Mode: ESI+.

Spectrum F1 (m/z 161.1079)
1) peak_mz: 44.0498 | rel: 18 | annotation: C2H6N+
2) peak_mz: 84.0451 | rel: 3
3) peak_mz: 90.0556 | rel: 4
4) peak_mz: 98.0606 | rel: 4
5) peak_mz: 105.0705 | rel: 10 | annotation: C8H9+ (C2H4N2 lost)
6) peak_mz: 113.0718 | rel: 12
7) peak_mz: 113.0800 | rel: 4
8) peak_mz: 115.1317 | rel: 3
9) peak_mz: 116.0715 | rel: 7
10) peak_mz: 133.0656 | rel: 12
11) peak_mz: 133.0854 | rel: 4
12) peak_mz: 133.1023 | rel: 6
13) peak_mz: 134.0970 | rel: 7 | annotation: C9H12N+ (HCN lost)
14) peak_mz: 143.0910 | rel: 5
15) peak_mz: 144.0665 | rel: 29
16) peak_mz: 144.0817 | rel: 50 | annotation: C10H10N+ (NH3 lost)
17) peak_mz: 153.8342 | rel: 5
18) peak_mz: 161.1085 | rel: 100 | annotation: precursor
-> C10H13N2+; most likely C10H12N2 as [M+H]+. No structure assigned. Collision energy 20.
Ranked candidates for C10H12N2 [M+H]+: Tryptamine, NCCc1c[nH]c2ccccc12 (0.38); something else (0.62)

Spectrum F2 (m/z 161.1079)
1) peak_mz: 44.0498 | rel: 20 | annotation: C2H6N+
2) peak_mz: 84.0449 | rel: 6
3) peak_mz: 90.0557 | rel: 4
4) peak_mz: 91.0551 | rel: 3 | annotation: C7H7+ (C3H6N2 lost)
5) peak_mz: 104.0713 | rel: 3
6) peak_mz: 105.0706 | rel: 8 | annotation: C8H9+ (C2H4N2 lost)
7) peak_mz: 113.0718 | rel: 12
8) peak_mz: 116.0713 | rel: 6
9) peak_mz: 133.0657 | rel: 10
10) peak_mz: 133.1022 | rel: 6
11) peak_mz: 134.0973 | rel: 4 | annotation: C9H12N+ (HCN lost)
12) peak_mz: 143.0833 | rel: 4
13) peak_mz: 143.0905 | rel: 4
14) peak_mz: 144.0666 | rel: 25
15) peak_mz: 144.0817 | rel: 41 | annotation: C10H10N+ (NH3 lost)
16) peak_mz: 154.0152 | rel: 3
17) peak_mz: 154.1160 | rel: 2
18) peak_mz: 161.1085 | rel: 100 | annotation: precursor
-> C10H13N2+; most likely C10H12N2 as [M+H]+. No structure assigned. Collision energy 20.
Ranked candidates for C10H12N2 [M+H]+: Tryptamine, NCCc1c[nH]c2ccccc12 (0.38); something else (0.62)

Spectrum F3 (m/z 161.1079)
1) peak_mz: 44.0498 | rel: 20 | annotation: C2H6N+
2) peak_mz: 75.9570 | rel: 4
3) peak_mz: 105.0705 | rel: 11 | annotation: C8H9+ (C2H4N2 lost)
4) peak_mz: 113.0717 | rel: 14
5) peak_mz: 113.9701 | rel: 3
6) peak_mz: 116.0715 | rel: 6
7) peak_mz: 119.0864 | rel: 7 | annotation: C9H11+ (CH2N2 lost)
8) peak_mz: 130.0874 | rel: 4
9) peak_mz: 133.0656 | rel: 13
10) peak_mz: 133.1022 | rel: 7
11) peak_mz: 143.0909 | rel: 7
12) peak_mz: 144.0666 | rel: 9
13) peak_mz: 144.0817 | rel: 30 | annotation: C10H10N+ (NH3 lost)
14) peak_mz: 153.9841 | rel: 4
15) peak_mz: 161.1085 | rel: 100 | annotation: precursor
-> Composition C10H13N2+; not identified further. Collision energy 20.
Ranked candidates for C10H12N2 [M+H]+: tolazoline, c1ccc(CC2=NCCN2)cc1 (0.31); Tryptamine, NCCc1c[nH]c2ccccc12 (0.15); something else (0.54)

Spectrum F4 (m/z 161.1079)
1) peak_mz: 44.0498 | rel: 21 | annotation: C2H6N+
2) peak_mz: 72.0450 | rel: 4
3) peak_mz: 105.0704 | rel: 6 | annotation: C8H9+ (C2H4N2 lost)
4) peak_mz: 105.9785 | rel: 5
5) peak_mz: 112.0270 | rel: 4
6) peak_mz: 113.0718 | rel: 11
7) peak_mz: 115.0874 | rel: 6
8) peak_mz: 118.0317 | rel: 4
9) peak_mz: 119.0864 | rel: 7 | annotation: C9H11+ (CH2N2 lost)
10) peak_mz: 133.0657 | rel: 11
11) peak_mz: 133.1020 | rel: 5
12) peak_mz: 143.0907 | rel: 9
13) peak_mz: 144.0665 | rel: 14
14) peak_mz: 144.0816 | rel: 37 | annotation: C10H10N+ (NH3 lost)
15) peak_mz: 153.9719 | rel: 4
16) peak_mz: 161.1085 | rel: 100 | annotation: precursor
-> C10H13N2+; most likely C10H12N2 as [M+H]+. No structure assigned. Collision energy 20.
Ranked candidates for C10H12N2 [M+H]+: Tryptamine, NCCc1c[nH]c2ccccc12 (0.38); something else (0.62)

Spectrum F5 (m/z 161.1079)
1) peak_mz: 44.0498 | rel: 19 | annotation: C2H6N+
2) peak_mz: 72.0449 | rel: 4
3) peak_mz: 90.0555 | rel: 4
4) peak_mz: 99.0448 | rel: 4
5) peak_mz: 105.0705 | rel: 7 | annotation: C8H9+ (C2H4N2 lost)
6) peak_mz: 113.0718 | rel: 8
7) peak_mz: 115.1319 | rel: 7
8) peak_mz: 116.0716 | rel: 4
9) peak_mz: 119.0861 | rel: 4 | annotation: C9H11+ (CH2N2 lost)
10) peak_mz: 133.0657 | rel: 14
11) peak_mz: 133.0767 | rel: 4 | annotation: C8H9N2+ (C2H4 lost)
12) peak_mz: 133.1022 | rel: 5
13) peak_mz: 144.0665 | rel: 13
14) peak_mz: 144.0816 | rel: 42 | annotation: C10H10N+ (NH3 lost)
15) peak_mz: 144.1027 | rel: 4
16) peak_mz: 153.9386 | rel: 6
17) peak_mz: 153.9463 | rel: 4
18) peak_mz: 161.1085 | rel: 100 | annotation: precursor
-> C10H13N2+; most likely C10H12N2 as [M+H]+. No structure assigned. Collision energy 20.
Ranked candidates for C10H12N2 [M+H]+: Tryptamine, NCCc1c[nH]c2ccccc12 (0.38); something else (0.62)

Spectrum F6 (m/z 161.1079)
1) peak_mz: 44.0497 | rel: 16 | annotation: C2H6N+
2) peak_mz: 72.0448 | rel: 4
3) peak_mz: 87.0558 | rel: 5
4) peak_mz: 90.0554 | rel: 5
5) peak_mz: 91.0548 | rel: 4 | annotation: C7H7+ (C3H6N2 lost)
6) peak_mz: 105.0704 | rel: 15 | annotation: C8H9+ (C2H4N2 lost)
7) peak_mz: 113.0717 | rel: 11
8) peak_mz: 116.0711 | rel: 4
9) peak_mz: 117.0706 | rel: 5 | annotation: C9H9+ (CH4N2 lost)
10) peak_mz: 119.0864 | rel: 8 | annotation: C9H11+ (CH2N2 lost)
11) peak_mz: 130.0872 | rel: 3
12) peak_mz: 133.0658 | rel: 16
13) peak_mz: 133.1021 | rel: 9
14) peak_mz: 134.0970 | rel: 6 | annotation: C9H12N+ (HCN lost)
15) peak_mz: 143.0907 | rel: 7
16) peak_mz: 144.0667 | rel: 5
17) peak_mz: 144.0817 | rel: 24 | annotation: C10H10N+ (NH3 lost)
18) peak_mz: 161.1084 | rel: 100 | annotation: precursor
-> C10H13N2+; most likely C10H12N2 as [M+H]+. No structure assigned. Collision energy 20.
Ranked candidates for C10H12N2 [M+H]+: Tryptamine, NCCc1c[nH]c2ccccc12 (0.22); tolazoline, c1ccc(CC2=NCCN2)cc1 (0.05); something else (0.73)

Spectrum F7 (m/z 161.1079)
1) peak_mz: 44.0498 | rel: 24 | annotation: C2H6N+
2) peak_mz: 72.0450 | rel: 5
3) peak_mz: 90.0552 | rel: 4
4) peak_mz: 104.0712 | rel: 4
5) peak_mz: 105.0705 | rel: 7 | annotation: C8H9+ (C2H4N2 lost)
6) peak_mz: 113.0717 | rel: 8
7) peak_mz: 113.0796 | rel: 7
8) peak_mz: 115.1318 | rel: 8
9) peak_mz: 116.0713 | rel: 8
10) peak_mz: 119.0861 | rel: 5 | annotation: C9H11+ (CH2N2 lost)
11) peak_mz: 133.0656 | rel: 10
12) peak_mz: 133.1021 | rel: 8
13) peak_mz: 134.0974 | rel: 6 | annotation: C9H12N+ (HCN lost)
14) peak_mz: 143.0908 | rel: 12
15) peak_mz: 144.0665 | rel: 19
16) peak_mz: 144.0817 | rel: 53 | annotation: C10H10N+ (NH3 lost)
17) peak_mz: 153.9243 | rel: 4
18) peak_mz: 161.1085 | rel: 100 | annotation: precursor
-> C10H13N2+; most likely C10H12N2 as [M+H]+. No structure assigned. Collision energy 20.
Ranked candidates for C10H12N2 [M+H]+: Tryptamine, NCCc1c[nH]c2ccccc12 (0.38); something else (0.62)

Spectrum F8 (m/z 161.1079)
1) peak_mz: 44.0497 | rel: 26 | annotation: C2H6N+
2) peak_mz: 70.0227 | rel: 4
3) peak_mz: 84.0449 | rel: 7
4) peak_mz: 90.0557 | rel: 5
5) peak_mz: 99.0446 | rel: 5
6) peak_mz: 105.0706 | rel: 13 | annotation: C8H9+ (C2H4N2 lost)
7) peak_mz: 113.0716 | rel: 9
8) peak_mz: 115.1317 | rel: 8
9) peak_mz: 116.0713 | rel: 5
10) peak_mz: 119.0861 | rel: 5 | annotation: C9H11+ (CH2N2 lost)
11) peak_mz: 133.0658 | rel: 12
12) peak_mz: 133.1022 | rel: 7
13) peak_mz: 143.0909 | rel: 9
14) peak_mz: 144.0664 | rel: 16
15) peak_mz: 144.0817 | rel: 46 | annotation: C10H10N+ (NH3 lost)
16) peak_mz: 153.9626 | rel: 5
17) peak_mz: 154.0444 | rel: 4
18) peak_mz: 161.1085 | rel: 100 | annotation: precursor
-> C10H13N2+; most likely C10H12N2 as [M+H]+. No structure assigned. Collision energy 20.
Ranked candidates for C10H12N2 [M+H]+: Tryptamine, NCCc1c[nH]c2ccccc12 (0.38); something else (0.62)

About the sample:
Acquired on: Thermo Orbitrap Exploris 480
Preparation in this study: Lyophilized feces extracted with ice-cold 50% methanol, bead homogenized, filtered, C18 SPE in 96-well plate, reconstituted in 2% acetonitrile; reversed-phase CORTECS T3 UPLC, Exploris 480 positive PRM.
This injection: material: feces; extract: 50% methanol, C18 solid phase extraction; clinical group: healthy control; chromatography: Reversed phase; CORTECS UPLC T3 (50 x 2.1mm, 1.6um); sample source: Fecal sample
Data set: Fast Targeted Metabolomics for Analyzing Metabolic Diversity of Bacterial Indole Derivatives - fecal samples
